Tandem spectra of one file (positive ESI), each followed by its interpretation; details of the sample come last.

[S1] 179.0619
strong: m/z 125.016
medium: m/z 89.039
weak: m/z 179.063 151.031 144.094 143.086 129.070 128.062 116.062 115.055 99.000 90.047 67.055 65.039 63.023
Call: Composition C11H12Cl+; not identified further. Possibly formed in the source. Retention time: 3.3 min. Energy setting: 53.
Annotated peaks: 179.063 C11H12Cl+ (precursor); 129.070 C10H9+ (loss of CH3Cl); 125.016 C7H6Cl+ (loss of C4H6); 115.055 C9H7+ (loss of C2H5Cl); 99.000 C5H4Cl+ (loss of C6H8); 89.039 C7H5+ (loss of C4H7Cl)

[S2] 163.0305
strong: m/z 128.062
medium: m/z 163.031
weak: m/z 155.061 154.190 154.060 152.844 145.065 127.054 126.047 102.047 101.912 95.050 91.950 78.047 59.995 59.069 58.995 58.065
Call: Composition C10H8Cl+; not identified further. Possibly formed in the source. Retention time: 3.4 min. Energy setting: 53.
Annotated peaks: 163.031 C10H8Cl+ (precursor); 128.062 C10H8+•; 127.054 C10H7+ (loss of HCl)

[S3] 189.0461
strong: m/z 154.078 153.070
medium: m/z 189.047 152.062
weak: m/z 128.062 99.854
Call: Composition C12H10Cl+; not identified further. Retention time: 3.4 min. Energy setting: 53.
Annotated peaks: 189.047 C12H10Cl+ (precursor); 154.078 C12H10+•; 153.070 C12H9+ (loss of HCl)
Ranked candidates: 1-(8-chloronaphthalen-1-yl)ethanol, CC(O)c1cccc2cccc(Cl)c12 as [M+H-H2O]+, p=0.14; Clc1ccc(-c2ccccc2)cc1 as [M+H]+, p=0.05; something else, p=0.81

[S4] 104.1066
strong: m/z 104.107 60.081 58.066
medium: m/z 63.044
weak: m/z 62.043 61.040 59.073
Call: Choline, C[N+](C)(C)CCO; C5H14NO, [M]+. No standard was run. Likely class: Organonitrogen compounds. Retention time: 3.4 min. Energy setting: 53.
Annotated peaks: 104.107 C5H14NO+ (precursor); 60.081 C3H10N+ protonated trimethylamine; 58.066 C3H8N+ dimethyliminium
Ranked candidates for C5H14NO [M]+: Choline, C[N+](C)(C)CCO, p=0.91; something else, p=0.09

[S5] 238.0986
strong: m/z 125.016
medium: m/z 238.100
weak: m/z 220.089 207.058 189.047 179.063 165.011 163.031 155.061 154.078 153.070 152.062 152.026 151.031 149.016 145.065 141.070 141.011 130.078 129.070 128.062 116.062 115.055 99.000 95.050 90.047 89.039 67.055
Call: [M+H]+ of Ketamine (C13H16ClNO); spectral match. CNC1(c2ccccc2Cl)CCCCC1=O. Retention time: 3.5 min. Energy setting: 53.
Annotated peaks: 238.100 C13H17ClNO+ (precursor); 165.011 C9H6ClO+ (loss of C4H11N); 163.031 C10H8Cl+ (loss of C3H9NO); 152.026 C8H7ClN+ (loss of C5H10O); 151.031 C9H8Cl+ (loss of C4H9NO); 149.016 C9H6Cl+ (loss of C4H11NO); 141.070 C11H9+ (loss of C2H8ClNO); 141.011 C7H6ClO+ (loss of C6H11N); 129.070 C10H9+; 128.062 C10H8+•; 125.016 C7H6Cl+ chlorobenzyl; 115.055 C9H7+; 99.000 C5H4Cl+; 89.039 C7H5+; 67.055 C5H7+

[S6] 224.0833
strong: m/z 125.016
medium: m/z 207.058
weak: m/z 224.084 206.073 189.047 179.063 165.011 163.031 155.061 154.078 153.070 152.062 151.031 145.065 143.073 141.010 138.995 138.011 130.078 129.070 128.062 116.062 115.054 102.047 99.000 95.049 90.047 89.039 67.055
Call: Formula C12H14ClNO, ion [M+H]+. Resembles Norketamine (NC1(c2ccccc2Cl)CCCCC1=O) but not peak for peak; possibly an isomer. Retention time: 3.6 min. Energy setting: 53.
Annotated peaks: 224.084 C12H15ClNO+ (precursor); 207.058 C12H12ClO+ (loss of NH3); 206.073 C12H13ClN+ (loss of H2O); 189.047 C12H10Cl+ (loss of H2O + NH3); 179.063 C11H12Cl+ (loss of CH3NO); 165.011 C9H6ClO+ (loss of C3H9N); 163.031 C10H8Cl+ (loss of C2H7NO); 151.031 C9H8Cl+ (loss of C3H7NO); 141.010 C7H6ClO+ (loss of C5H9N); 138.995 C7H4ClO+ (loss of C5H11N); 138.011 C7H5ClN+ (loss of C5H10O); 129.070 C10H9+ (loss of C2H6ClNO); 125.016 C7H6Cl+ (loss of C5H9NO); 115.054 C9H7+; 95.049 C6H7O+; 67.055 C5H7+

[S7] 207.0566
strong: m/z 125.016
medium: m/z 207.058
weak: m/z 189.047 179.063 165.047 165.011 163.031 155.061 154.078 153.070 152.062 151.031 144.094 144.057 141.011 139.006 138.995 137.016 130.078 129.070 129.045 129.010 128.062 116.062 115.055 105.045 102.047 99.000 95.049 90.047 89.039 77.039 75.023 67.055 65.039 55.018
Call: Composition C12H12ClO+; not identified further. Retention time: 3.6 min. Energy setting: 53.
Annotated peaks: 207.058 C12H12ClO+ (precursor); 179.063 C11H12Cl+ (loss of CO); 165.011 C9H6ClO+ (loss of C3H6); 163.031 C10H8Cl+ (loss of C2H4O); 153.070 C12H9+ (loss of H3ClO); 141.011 C7H6ClO+ (loss of C5H6); 138.995 C7H4ClO+ (loss of C5H8); 129.070 C10H9+ (loss of C2H3ClO); 128.062 C10H8+•; 125.016 C7H6Cl+ (loss of C5H6O); 116.062 C9H8+•; 115.055 C9H7+ (loss of C3H5ClO); 99.000 C5H4Cl+; 95.049 C6H7O+; 89.039 C7H5+; 67.055 C5H7+
Ranked candidates for C12H13ClO2 [M+H-H2O]+: 2-(2-chlorophenyl)-2-hydroxycyclohexan-1-one, O=C1CCCCC1(O)c1ccccc1Cl, p=0.15; something else, p=0.85

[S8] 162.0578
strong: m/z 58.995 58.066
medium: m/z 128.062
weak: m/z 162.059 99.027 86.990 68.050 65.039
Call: Composition C6H12NO2S+; not identified further. Likely class: Carboxylic acids and derivatives. Retention time: 3.6 min. Energy setting: 53.
Annotated peaks: 162.059 C6H12NO2S+ (precursor); 99.027 C5H7S+ (loss of CH5NO2); 86.990 C3H3OS+ (loss of C3H9NO); 68.050 C4H6N+ (loss of C2H6O2S); 65.039 C5H5+ (loss of CH7NO2S); 58.995 C2H3S+; 58.066 C3H8N+

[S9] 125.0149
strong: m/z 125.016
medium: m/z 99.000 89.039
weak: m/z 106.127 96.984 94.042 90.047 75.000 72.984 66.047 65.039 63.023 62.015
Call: Composition C7H6Cl+; not identified further. Retention time: 3.6 min. Energy setting: 53.
Annotated peaks: 125.016 C7H6Cl+ (precursor); 99.000 C5H4Cl+ (loss of C2H2); 90.047 C7H6+•; 89.039 C7H5+ (loss of HCl); 75.000 C3H4Cl+ (loss of C4H2); 72.984 C3H2Cl+ (loss of C4H4); 65.039 C5H5+ (loss of C2HCl); 63.023 C5H3+ (loss of C2H3Cl)

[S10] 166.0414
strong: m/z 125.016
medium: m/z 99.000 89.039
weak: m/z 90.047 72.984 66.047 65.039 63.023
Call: Composition C9H9ClN+; not identified further. Retention time: 3.6 min. Energy setting: 53.
Annotated peaks: 125.016 C7H6Cl+ (loss of C2H3N); 99.000 C5H4Cl+ (loss of C4H5N); 90.047 C7H6+•; 89.039 C7H5+ (loss of C2H4ClN); 63.023 C5H3+

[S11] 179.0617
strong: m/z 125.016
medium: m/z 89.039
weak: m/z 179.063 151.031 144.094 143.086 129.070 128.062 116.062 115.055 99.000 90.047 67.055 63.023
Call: Composition C11H12Cl+; not identified further. Possibly formed in the source. Retention time: 3.6 min. Energy setting: 53.
Annotated peaks: 179.063 C11H12Cl+ (precursor); 129.070 C10H9+ (loss of CH3Cl); 125.016 C7H6Cl+ (loss of C4H6); 115.055 C9H7+ (loss of C2H5Cl); 99.000 C5H4Cl+ (loss of C6H8); 89.039 C7H5+ (loss of C4H7Cl)

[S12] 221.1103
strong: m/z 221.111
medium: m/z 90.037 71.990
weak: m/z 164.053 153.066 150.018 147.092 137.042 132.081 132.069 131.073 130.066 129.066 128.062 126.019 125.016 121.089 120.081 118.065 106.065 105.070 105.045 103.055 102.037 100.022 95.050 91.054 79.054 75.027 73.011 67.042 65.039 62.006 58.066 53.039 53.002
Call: Level 2: Xylazine | C12H16N2S | [M+H]+ | Cc1cccc(C)c1NC1=NCCCS1. Retention time: 3.7 min. Energy setting: 53.
Annotated peaks: 221.111 C12H17N2S+ (precursor); 164.053 C9H10NS+ (loss of C3H7N); 147.092 C9H11N2+ (loss of C3H6S); 130.066 C9H8N+ (loss of C3H9NS); 121.089 C8H11N+•; 120.081 C8H10N+; 106.065 C7H8N+; 105.070 C8H9+; 103.055 C8H7+; 100.022 C4H6NS+; 90.037 C3H8NS+; 75.027 C3H7S+; 73.011 C3H5S+; 71.990 C2H2NS+; 62.006 CH4NS+; 58.066 C3H8N+

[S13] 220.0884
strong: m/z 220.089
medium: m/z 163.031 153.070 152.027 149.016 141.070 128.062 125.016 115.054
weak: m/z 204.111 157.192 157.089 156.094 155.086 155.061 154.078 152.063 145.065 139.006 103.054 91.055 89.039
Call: Composition C13H15ClN+; not identified further. Retention time: 3.7 min. Energy setting: 53.
Annotated peaks: 220.089 C13H15ClN+ (precursor); 163.031 C10H8Cl+ (loss of C3H7N); 157.089 C11H11N+•; 156.094 C12H12+•; 155.086 C12H11+ (loss of CH4ClN); 154.078 C12H10+•; 152.027 C8H7ClN+ (loss of C5H8); 149.016 C9H6Cl+ (loss of C4H9N); 141.070 C11H9+ (loss of C2H6ClN); 128.062 C10H8+•; 125.016 C7H6Cl+ (loss of C6H9N); 115.054 C9H7+; 103.054 C8H7+; 91.055 C7H7+; 89.039 C7H5+

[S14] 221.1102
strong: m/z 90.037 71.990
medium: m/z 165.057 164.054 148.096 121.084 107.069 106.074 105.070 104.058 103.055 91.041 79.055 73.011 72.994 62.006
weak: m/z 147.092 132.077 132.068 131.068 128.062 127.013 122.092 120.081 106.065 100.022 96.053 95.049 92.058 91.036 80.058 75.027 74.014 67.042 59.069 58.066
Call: Xylazine, Cc1cccc(C)c1NC1=NCCCS1; C12H16N2S, [M+H]+. No standard was run. Likely class: Benzene and substituted derivatives. Retention time: 3.7 min. Energy setting: 53.
Annotated peaks: 164.054 C9H10NS+ (loss of C3H7N); 147.092 C9H11N2+ (loss of C3H6S); 120.081 C8H10N+; 106.065 C7H8N+; 105.070 C8H9+; 103.055 C8H7+; 100.022 C4H6NS+; 90.037 C3H8NS+; 79.055 C6H7+; 75.027 C3H7S+; 73.011 C3H5S+; 71.990 C2H2NS+; 62.006 CH4NS+; 58.066 C3H8N+
Ranked candidates for C12H16N2S [M+H]+: Xylazine, Cc1cccc(C)c1NC1=NCCCS1, p=0.92; something else, p=0.08

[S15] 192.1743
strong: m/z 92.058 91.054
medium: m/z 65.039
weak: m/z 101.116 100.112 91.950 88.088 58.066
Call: Composition C13H22N+; not identified further. Retention time: 3.7 min. Energy setting: 53.
Annotated peaks: 100.112 C6H14N+ (loss of C7H8); 91.054 C7H7+; 65.039 C5H5+; 58.066 C3H8N+
Ranked candidates for C13H22N [M]+: benzyl-butyl-dimethylazanium, CCCC[N+](C)(C)Cc1ccccc1, p=0.46; CC(C)C[N+](C)(C)Cc1ccccc1 (in silico), p=0.03; something else, p=0.51

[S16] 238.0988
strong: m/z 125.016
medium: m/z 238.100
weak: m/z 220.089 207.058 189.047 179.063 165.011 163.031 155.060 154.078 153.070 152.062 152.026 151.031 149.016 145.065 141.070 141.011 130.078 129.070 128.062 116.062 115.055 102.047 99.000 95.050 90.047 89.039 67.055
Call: Neutral formula C13H16ClNO ([M+H]+); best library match Ketamine, SMILES CNC1(c2ccccc2Cl)CCCCC1=O. Retention time: 3.8 min. Energy setting: 53.
Annotated peaks: 238.100 C13H17ClNO+ (precursor); 165.011 C9H6ClO+ (loss of C4H11N); 163.031 C10H8Cl+ (loss of C3H9NO); 152.026 C8H7ClN+ (loss of C5H10O); 151.031 C9H8Cl+ (loss of C4H9NO); 149.016 C9H6Cl+ (loss of C4H11NO); 141.070 C11H9+ (loss of C2H8ClNO); 141.011 C7H6ClO+ (loss of C6H11N); 129.070 C10H9+; 128.062 C10H8+•; 125.016 C7H6Cl+ chlorobenzyl; 115.055 C9H7+; 99.000 C5H4Cl+; 89.039 C7H5+; 67.055 C5H7+

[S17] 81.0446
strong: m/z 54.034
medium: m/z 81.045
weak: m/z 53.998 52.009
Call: Likely formula C4H4N2 ([M+H]+, ion C4H5N2+). Retention time: 3.8 min. Energy setting: 53.
Annotated peaks: 81.045 C4H5N2+ (precursor); 54.034 C3H4N+ (loss of HCN)
Ranked candidates for C4H4N2 [M+H]+: Pyrimidine, c1cncnc1, p=0.37; Pyrazine, c1cnccn1, p=0.25; Pyridazine, c1ccnnc1, p=0.09; something else, p=0.29

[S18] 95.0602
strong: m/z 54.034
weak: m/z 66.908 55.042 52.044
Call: Composition C5H7N2+; not identified further. Retention time: 3.9 min. Energy setting: 53.
Annotated peaks: 54.034 C3H4N+ (loss of C2H3N)

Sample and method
Organism or sample type: Rattus norvegicus
Instrument: Thermo Q Exactive Orbitrap
Preparation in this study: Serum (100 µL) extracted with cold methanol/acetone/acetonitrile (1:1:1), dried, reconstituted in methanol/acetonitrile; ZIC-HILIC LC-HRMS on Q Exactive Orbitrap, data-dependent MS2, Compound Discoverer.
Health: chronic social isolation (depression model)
Treatment: vehicle (saline)
Material: serum
Time: 3 weeks treatment
Sample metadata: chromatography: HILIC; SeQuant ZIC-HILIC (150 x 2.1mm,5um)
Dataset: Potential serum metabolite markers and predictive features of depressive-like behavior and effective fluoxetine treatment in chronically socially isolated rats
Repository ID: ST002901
